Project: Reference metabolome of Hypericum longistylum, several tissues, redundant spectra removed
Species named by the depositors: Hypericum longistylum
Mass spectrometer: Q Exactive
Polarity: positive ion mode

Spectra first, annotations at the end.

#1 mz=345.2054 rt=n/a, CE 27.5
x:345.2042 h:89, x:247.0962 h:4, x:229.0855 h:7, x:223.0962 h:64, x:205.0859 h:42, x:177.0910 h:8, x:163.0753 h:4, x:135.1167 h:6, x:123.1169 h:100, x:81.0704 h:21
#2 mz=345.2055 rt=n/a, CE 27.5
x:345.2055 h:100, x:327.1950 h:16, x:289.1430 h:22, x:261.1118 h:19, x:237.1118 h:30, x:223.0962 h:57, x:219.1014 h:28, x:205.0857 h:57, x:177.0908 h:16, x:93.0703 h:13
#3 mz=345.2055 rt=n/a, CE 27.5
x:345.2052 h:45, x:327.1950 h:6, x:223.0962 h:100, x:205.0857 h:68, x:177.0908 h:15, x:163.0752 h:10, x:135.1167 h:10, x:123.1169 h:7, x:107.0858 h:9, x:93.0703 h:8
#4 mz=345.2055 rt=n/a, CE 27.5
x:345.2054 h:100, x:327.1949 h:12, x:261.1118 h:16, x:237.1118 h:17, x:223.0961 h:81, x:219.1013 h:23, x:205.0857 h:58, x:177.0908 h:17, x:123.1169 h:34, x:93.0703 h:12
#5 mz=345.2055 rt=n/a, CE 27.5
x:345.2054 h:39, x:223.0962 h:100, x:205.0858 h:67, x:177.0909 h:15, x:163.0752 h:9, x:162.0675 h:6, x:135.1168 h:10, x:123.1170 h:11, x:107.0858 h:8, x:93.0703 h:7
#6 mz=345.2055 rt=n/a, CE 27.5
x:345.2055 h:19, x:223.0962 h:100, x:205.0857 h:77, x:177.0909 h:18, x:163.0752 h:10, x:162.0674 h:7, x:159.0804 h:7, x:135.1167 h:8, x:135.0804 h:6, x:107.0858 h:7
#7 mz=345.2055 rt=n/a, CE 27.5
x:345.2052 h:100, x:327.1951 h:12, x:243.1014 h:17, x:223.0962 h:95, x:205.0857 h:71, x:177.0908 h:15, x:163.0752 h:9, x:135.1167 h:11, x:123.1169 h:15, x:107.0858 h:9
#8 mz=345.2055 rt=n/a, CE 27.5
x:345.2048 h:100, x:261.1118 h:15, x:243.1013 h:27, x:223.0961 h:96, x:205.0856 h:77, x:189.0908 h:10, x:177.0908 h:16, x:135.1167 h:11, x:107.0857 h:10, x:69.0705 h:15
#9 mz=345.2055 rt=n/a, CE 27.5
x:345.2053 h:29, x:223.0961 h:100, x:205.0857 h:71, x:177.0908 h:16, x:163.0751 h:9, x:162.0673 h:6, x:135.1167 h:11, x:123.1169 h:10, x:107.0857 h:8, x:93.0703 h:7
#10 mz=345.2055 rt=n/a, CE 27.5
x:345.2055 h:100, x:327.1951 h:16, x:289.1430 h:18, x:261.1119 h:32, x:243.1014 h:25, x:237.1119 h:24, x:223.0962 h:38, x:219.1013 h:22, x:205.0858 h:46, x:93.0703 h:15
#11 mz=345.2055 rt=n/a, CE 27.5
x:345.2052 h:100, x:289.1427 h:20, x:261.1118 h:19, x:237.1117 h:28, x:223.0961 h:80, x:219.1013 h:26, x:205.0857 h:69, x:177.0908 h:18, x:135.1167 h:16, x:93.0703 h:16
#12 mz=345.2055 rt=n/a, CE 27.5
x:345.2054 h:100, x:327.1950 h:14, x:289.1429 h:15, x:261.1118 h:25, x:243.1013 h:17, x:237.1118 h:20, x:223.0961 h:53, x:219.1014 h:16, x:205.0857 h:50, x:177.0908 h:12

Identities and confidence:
1 (345.2054): Unknown.
2 (345.2055): Composition C21H29O4+; not identified further.
Fragment ions: 345.2055 C21H29O4+ precursor; 327.1950 C21H27O3+ (loss of H2O); 289.1430 C17H21O4+ (loss of C4H8); 261.1118 C15H17O4+ (loss of C6H12); 237.1118 C13H17O4+; 223.0962 C12H15O4+; 219.1014 C13H15O3+; 205.0857 C12H13O3+; 177.0908 C11H13O2+; 93.0703 C7H9+
3 (345.2055): Composition C21H29O4+; not identified further.
Fragment ions: 345.2052 C21H29O4+ precursor; 327.1950 C21H27O3+ (loss of H2O); 223.0962 C12H15O4+; 205.0857 C12H13O3+; 177.0908 C11H13O2+; 163.0752 C10H11O2+; 135.1167 C10H15+; 123.1169 C9H15+; 107.0858 C8H11+; 93.0703 C7H9+
4 (345.2055): Composition C21H29O4+; not identified further.
Fragment ions: 345.2054 C21H29O4+ precursor; 327.1949 C21H27O3+ (loss of H2O); 261.1118 C15H17O4+ (loss of C6H12); 237.1118 C13H17O4+; 223.0961 C12H15O4+; 219.1013 C13H15O3+; 205.0857 C12H13O3+; 177.0908 C11H13O2+; 123.1169 C9H15+; 93.0703 C7H9+
5 (345.2055): Composition C21H29O4+; not identified further.
Fragment ions: 345.2054 C21H29O4+ precursor; 223.0962 C12H15O4+; 205.0858 C12H13O3+; 177.0909 C11H13O2+; 163.0752 C10H11O2+; 135.1168 C10H15+; 123.1170 C9H15+; 107.0858 C8H11+; 93.0703 C7H9+
6 (345.2055): Composition C21H29O4+; not identified further.
Fragment ions: 345.2055 C21H29O4+ precursor; 223.0962 C12H15O4+; 205.0857 C12H13O3+; 177.0909 C11H13O2+; 163.0752 C10H11O2+; 159.0804 C11H11O+; 135.1167 C10H15+; 135.0804 C9H11O+; 107.0858 C8H11+
7 (345.2055): Composition C21H29O4+; not identified further.
Fragment ions: 345.2052 C21H29O4+ precursor; 327.1951 C21H27O3+ (loss of H2O); 243.1014 C15H15O3+; 223.0962 C12H15O4+; 205.0857 C12H13O3+; 177.0908 C11H13O2+; 163.0752 C10H11O2+; 135.1167 C10H15+; 123.1169 C9H15+; 107.0858 C8H11+
8 (345.2055): Composition C21H29O4+; not identified further.
Fragment ions: 345.2048 C21H29O4+ precursor; 261.1118 C15H17O4+ (loss of C6H12); 243.1013 C15H15O3+; 223.0961 C12H15O4+; 205.0856 C12H13O3+; 189.0908 C12H13O2+; 177.0908 C11H13O2+; 135.1167 C10H15+; 107.0857 C8H11+; 69.0705 C5H9+
9 (345.2055): Composition C21H29O4+; not identified further.
Fragment ions: 345.2053 C21H29O4+ precursor; 223.0961 C12H15O4+; 205.0857 C12H13O3+; 177.0908 C11H13O2+; 163.0751 C10H11O2+; 135.1167 C10H15+; 123.1169 C9H15+; 107.0857 C8H11+; 93.0703 C7H9+
10 (345.2055): Composition C21H29O4+; not identified further.
Fragment ions: 345.2055 C21H29O4+ precursor; 327.1951 C21H27O3+ (loss of H2O); 289.1430 C17H21O4+ (loss of C4H8); 261.1119 C15H17O4+ (loss of C6H12); 243.1014 C15H15O3+; 237.1119 C13H17O4+; 223.0962 C12H15O4+; 219.1013 C13H15O3+; 205.0858 C12H13O3+; 93.0703 C7H9+
11 (345.2055): Composition C21H29O4+; not identified further.
Fragment ions: 345.2052 C21H29O4+ precursor; 289.1427 C17H21O4+ (loss of C4H8); 261.1118 C15H17O4+ (loss of C6H12); 237.1117 C13H17O4+; 223.0961 C12H15O4+; 219.1013 C13H15O3+; 205.0857 C12H13O3+; 177.0908 C11H13O2+; 135.1167 C10H15+; 93.0703 C7H9+
12 (345.2055): Composition C21H29O4+; not identified further.
Fragment ions: 345.2054 C21H29O4+ precursor; 327.1950 C21H27O3+ (loss of H2O); 289.1429 C17H21O4+ (loss of C4H8); 261.1118 C15H17O4+ (loss of C6H12); 243.1013 C15H15O3+; 237.1118 C13H17O4+; 223.0961 C12H15O4+; 219.1014 C13H15O3+; 205.0857 C12H13O3+; 177.0908 C11H13O2+
